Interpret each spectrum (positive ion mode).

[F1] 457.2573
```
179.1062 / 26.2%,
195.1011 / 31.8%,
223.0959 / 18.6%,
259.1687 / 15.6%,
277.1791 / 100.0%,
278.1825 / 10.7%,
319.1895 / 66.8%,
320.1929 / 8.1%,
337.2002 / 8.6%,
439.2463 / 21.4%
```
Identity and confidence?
Fragment formulas: 319.1895 C19H27O4+, 277.1791 C17H25O3+, 195.1011 C11H15O3+, 179.1062 C11H15O2+. Composition C27H37O6+; not identified further. Confidence 0.94. Retention time: 6.2 min.

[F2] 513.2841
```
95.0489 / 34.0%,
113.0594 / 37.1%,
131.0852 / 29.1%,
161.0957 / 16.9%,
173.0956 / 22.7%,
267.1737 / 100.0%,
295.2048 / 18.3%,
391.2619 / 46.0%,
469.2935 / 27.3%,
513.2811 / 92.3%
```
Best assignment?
Main product ions: 391.2619 C27H35O2+, 267.1737 C19H23O+. Precursor ion composition C30H41O7+; no structure assigned. Retention time: 6.4 min.

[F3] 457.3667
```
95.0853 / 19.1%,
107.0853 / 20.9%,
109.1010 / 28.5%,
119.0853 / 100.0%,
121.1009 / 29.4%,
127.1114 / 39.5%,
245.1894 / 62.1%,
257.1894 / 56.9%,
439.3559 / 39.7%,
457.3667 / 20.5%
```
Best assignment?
Ion C30H49O3+, likely [M+H]+ of C30H48O3; structure open. Confidence 0.83. Retention time: 6.4 min.

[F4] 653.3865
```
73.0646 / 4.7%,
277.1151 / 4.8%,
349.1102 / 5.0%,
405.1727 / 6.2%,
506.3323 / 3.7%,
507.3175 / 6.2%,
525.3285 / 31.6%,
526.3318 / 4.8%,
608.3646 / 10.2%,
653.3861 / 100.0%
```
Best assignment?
Ion C34H54N4NaO7+, likely [M+Na]+ of C34H54N4O7; structure open. Confidence 1.00. Retention time: 6.4 min.

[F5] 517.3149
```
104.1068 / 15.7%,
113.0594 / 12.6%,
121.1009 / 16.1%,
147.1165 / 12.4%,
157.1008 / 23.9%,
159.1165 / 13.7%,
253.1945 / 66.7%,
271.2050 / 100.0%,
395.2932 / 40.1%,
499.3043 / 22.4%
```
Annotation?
Main product ions: 499.3043 C30H43O6+, 395.2932 C27H39O2+, 271.2050 C19H27O+, 253.1945 C19H25+, 157.1008 C12H13+, 121.1009 C9H13+. Ion C30H45O7+, likely [M+H]+ of C30H44O7; structure open. Confidence 0.98. Retention time: 6.5 min.

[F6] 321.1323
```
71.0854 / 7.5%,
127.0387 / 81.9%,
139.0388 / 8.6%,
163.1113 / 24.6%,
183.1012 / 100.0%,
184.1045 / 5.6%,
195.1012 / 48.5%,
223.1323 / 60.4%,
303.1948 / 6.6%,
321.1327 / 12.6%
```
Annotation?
Fragment formulas: 223.1323 C13H19O3+, 195.1012 C11H15O3+, 183.1012 C10H15O3+, 163.1113 C11H15O+, 139.0388 C7H7O3+, 127.0387 C6H7O3+. Ion C17H21O6+, likely [M+H]+ of C17H20O6; structure open. Confidence 0.99. Retention time: 6.5 min.

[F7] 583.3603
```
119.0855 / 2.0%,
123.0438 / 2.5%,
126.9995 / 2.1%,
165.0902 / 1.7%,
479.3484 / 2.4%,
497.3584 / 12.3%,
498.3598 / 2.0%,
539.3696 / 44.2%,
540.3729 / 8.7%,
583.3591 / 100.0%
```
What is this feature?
Main product ions: 539.3696 C32H52NaO5+, 497.3584 C30H50NaO4+. Ion C33H52NaO7+, likely [M+Na]+ of C33H52O7; structure open. Confidence 0.93. Retention time: 6.5 min.

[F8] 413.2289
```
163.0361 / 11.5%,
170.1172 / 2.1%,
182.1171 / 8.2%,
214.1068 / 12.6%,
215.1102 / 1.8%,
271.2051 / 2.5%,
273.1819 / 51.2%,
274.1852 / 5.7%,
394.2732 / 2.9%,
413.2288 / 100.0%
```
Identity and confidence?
Fragment formulas: 273.1819 C16H26NaO2+, 271.2051 C19H27O+, 163.0361 C7H8NaO3+. Ion C23H34NaO5+, likely [M+Na]+ of C23H34O5; structure open. Confidence 0.93. Retention time: 6.6 min.
Ranked candidates for C23H34O5 [M+Na]+: Tricycloalternarene D, CC(=O)COC(C)CCCC(C)C1=CCC2(C)OC3=C(CC12)C(=O)C(O)CC3 (42%) | CC(=O)OCC(C)CCCC(C)C1=CCC2(C)OC3=C(CC12)C(=O)C(O)CC3 (10%) | something else (48%)

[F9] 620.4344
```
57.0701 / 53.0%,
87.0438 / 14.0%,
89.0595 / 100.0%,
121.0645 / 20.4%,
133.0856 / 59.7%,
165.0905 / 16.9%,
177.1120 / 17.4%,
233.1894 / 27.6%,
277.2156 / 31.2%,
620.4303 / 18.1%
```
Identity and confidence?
Fragment formulas: 133.0856 C6H13O3+, 89.0595 C4H9O2+, 57.0701 C4H9+. Composition C32H62NO10+; not identified further. Confidence 1.00. Retention time: 6.7 min.

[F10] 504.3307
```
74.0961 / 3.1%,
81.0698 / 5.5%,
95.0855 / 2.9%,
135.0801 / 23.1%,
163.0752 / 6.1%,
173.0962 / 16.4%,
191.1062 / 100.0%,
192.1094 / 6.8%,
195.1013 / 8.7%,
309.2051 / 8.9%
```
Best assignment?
Peaks explained: 309.2051 C18H29O4+, 195.1013 C11H15O3+, 191.1062 C12H15O2+, 173.0962 C12H13O+, 163.0752 C10H11O2+, 135.0801 C9H11O+. Ion C29H46NO6+, likely [M+NH4]+ of C29H42O6; structure open. Likely class: Benzene and substituted derivatives. Confidence 0.93. Retention time: 6.7 min.

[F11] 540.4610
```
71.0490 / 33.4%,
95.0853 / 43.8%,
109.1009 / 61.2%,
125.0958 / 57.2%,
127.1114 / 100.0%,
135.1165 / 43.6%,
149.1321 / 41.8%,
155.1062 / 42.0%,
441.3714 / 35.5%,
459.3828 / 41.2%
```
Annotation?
Fragment formulas: 127.1114 C8H15O+, 125.0958 C8H13O+, 109.1009 C8H13+, 95.0853 C7H11+. Ion C32H62NO5+; neutral C32H58O5, RDBE 4; structure open. Retention time: 6.8 min.

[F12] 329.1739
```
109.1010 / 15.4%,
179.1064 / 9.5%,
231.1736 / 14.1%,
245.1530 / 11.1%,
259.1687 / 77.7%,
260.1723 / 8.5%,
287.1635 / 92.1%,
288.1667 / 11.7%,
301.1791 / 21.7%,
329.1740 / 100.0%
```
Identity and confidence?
Assigned ions: 301.1791 C19H25O3+, 287.1635 C18H23O3+, 259.1687 C17H23O2+, 245.1530 C16H21O2+, 231.1736 C16H23O+, 109.1010 C8H13+. Composition C20H25O4+; not identified further. Confidence 0.98. Retention time: 7.0 min.

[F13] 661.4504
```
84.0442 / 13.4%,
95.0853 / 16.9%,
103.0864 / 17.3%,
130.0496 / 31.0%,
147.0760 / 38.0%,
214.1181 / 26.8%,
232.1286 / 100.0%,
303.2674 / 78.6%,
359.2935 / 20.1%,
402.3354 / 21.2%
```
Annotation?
Main product ions: 303.2674 C21H35O+, 232.1286 C9H18N3O4+, 147.0760 C5H11N2O3+. Ion C36H61N4O7+, likely [M+H]+ of C36H60N4O7; structure open. Likely class: Peptidomimetics. Confidence 0.93. Retention time: 7.1 min.
Ranked candidates for C36H60N4O7 [M+H]+: CCCCCCC(C)CCC=C(C)C=CC(=O)C(C)CCC1OC(=O)C(CCC(N)=O)NC(=O)C(C)CNC(=O)C(C)NC(=O)C1C (in silico) (13%) | C=C1NC(=O)C(C)C(CCC(C)C(=O)C=CC(C)CCC(C)CCCCCCC)OC(=O)C(CCC(N)=O)NC(=O)C(C)CNC1=O (in silico) (3%) | something else (84%)

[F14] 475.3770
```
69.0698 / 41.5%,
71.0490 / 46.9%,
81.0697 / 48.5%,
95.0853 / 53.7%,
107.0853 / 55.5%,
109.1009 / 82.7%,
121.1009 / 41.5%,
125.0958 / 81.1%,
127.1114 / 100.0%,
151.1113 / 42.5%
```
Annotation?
Main product ions: 127.1114 C8H15O+, 109.1009 C8H13+. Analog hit: Panaxatriol | CC1(C)CCCC(C)(C2CCC3(C)C2C(O)CC2C4(C)CCC(O)C(C)(C)C4C(O)CC23C)O1 | [M+H-H2O]+ | delta +15.9949 | +O. That gives C30H51O4+. The scaffold is a hypothesis. Retention time: 7.2 min.

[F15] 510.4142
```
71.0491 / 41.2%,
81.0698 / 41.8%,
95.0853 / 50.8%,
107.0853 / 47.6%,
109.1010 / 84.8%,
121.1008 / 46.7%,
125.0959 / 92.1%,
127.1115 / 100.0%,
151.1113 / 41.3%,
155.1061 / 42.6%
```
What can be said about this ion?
Main product ions: 127.1115 C8H15O+, 125.0959 C8H13O+, 121.1008 C9H13+, 109.1010 C8H13+, 107.0853 C8H11+, 95.0853 C7H11+. Composition C30H56NO5+; not identified further. Confidence 0.99. Retention time: 7.3 min.

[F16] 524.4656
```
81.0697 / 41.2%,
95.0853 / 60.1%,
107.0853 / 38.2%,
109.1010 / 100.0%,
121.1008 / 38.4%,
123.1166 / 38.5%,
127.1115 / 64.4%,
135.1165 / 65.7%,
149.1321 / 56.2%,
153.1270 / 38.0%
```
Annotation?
Fragments: 135.1165 C10H15+, 127.1115 C8H15O+, 109.1010 C8H13+. Best ion formula, uncertain: C32H62NO4+. Confidence 0.63. Retention time: 7.3 min.

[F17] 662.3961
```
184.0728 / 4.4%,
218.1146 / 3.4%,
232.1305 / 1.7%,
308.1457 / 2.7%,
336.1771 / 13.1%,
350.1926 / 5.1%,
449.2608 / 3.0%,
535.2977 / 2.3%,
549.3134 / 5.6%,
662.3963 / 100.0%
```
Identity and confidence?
Main product ions: 549.3134 C27H46N2NaO8+, 449.2608 C22H38N2NaO6+, 218.1146 C11H17NNaO2+. Formula C33H57N3O9, ion [M+Na]+. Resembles Enniatin B (C1(C(C)C)OC(=O)C(C(C)C)N(C)C(=O)C(C(C)C)OC(=O)C(C(C)C)N(C)C(=O)C(C(C)C)OC(=O)C(C(C)C)N(C)C1=O) but not peak for peak; possibly an isomer. Class: Organic acids and derivatives / Peptidomimetics. Retention time: 7.4 min.

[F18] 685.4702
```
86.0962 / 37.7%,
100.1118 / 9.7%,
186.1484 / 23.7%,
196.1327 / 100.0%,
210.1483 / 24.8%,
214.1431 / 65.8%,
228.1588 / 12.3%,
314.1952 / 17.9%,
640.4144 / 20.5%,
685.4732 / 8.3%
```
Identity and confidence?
Fragments: 214.1431 C11H20NO3+, 196.1327 C11H18NO2+, 86.0962 C5H12N+. Composition C35H65N4O9+; not identified further. Confidence 0.99. Retention time: 7.4 min.

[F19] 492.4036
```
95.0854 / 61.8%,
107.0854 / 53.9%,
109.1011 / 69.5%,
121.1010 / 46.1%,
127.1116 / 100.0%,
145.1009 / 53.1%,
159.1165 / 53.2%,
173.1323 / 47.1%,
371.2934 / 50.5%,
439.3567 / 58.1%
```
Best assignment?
Peaks explained: 127.1116 C8H15O+, 109.1011 C8H13+, 95.0854 C7H11+. Ion C30H54NO4+, likely [M+NH4]+ of C30H50O4; structure open. Confidence 0.93. Retention time: 7.8 min.

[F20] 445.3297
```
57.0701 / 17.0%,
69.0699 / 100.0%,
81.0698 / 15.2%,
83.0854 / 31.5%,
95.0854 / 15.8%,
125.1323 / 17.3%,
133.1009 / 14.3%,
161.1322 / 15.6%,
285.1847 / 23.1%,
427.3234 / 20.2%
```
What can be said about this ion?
Fragments: 285.1847 C19H25O2+, 161.1322 C12H17+, 95.0854 C7H11+, 83.0854 C6H11+, 69.0699 C5H9+, 57.0701 C4H9+. Level 3: related to the [M+H]+ ion of Ergosterol peroxide, CC(C)C(C)C=CC(C)C1CCC2C1(C)CCC1C23C=CC2(CC(O)CCC12C)OO3, with +O (+15.9949 Da). Likely C28H44O4, observed as [M+H]+. Treat the relationship as a lead only. Retention time: 7.9 min.

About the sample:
Species: Alternaria
Instrument: Q Exactive
Preparation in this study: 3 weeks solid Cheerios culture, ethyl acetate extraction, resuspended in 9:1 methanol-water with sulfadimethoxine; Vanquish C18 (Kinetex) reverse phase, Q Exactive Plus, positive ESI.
Material: fungal culture extract
Time: 3 weeks
Extract: ethyl acetate
Method: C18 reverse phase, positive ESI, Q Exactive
Title: Chemical and Genetic Fungal Diversity
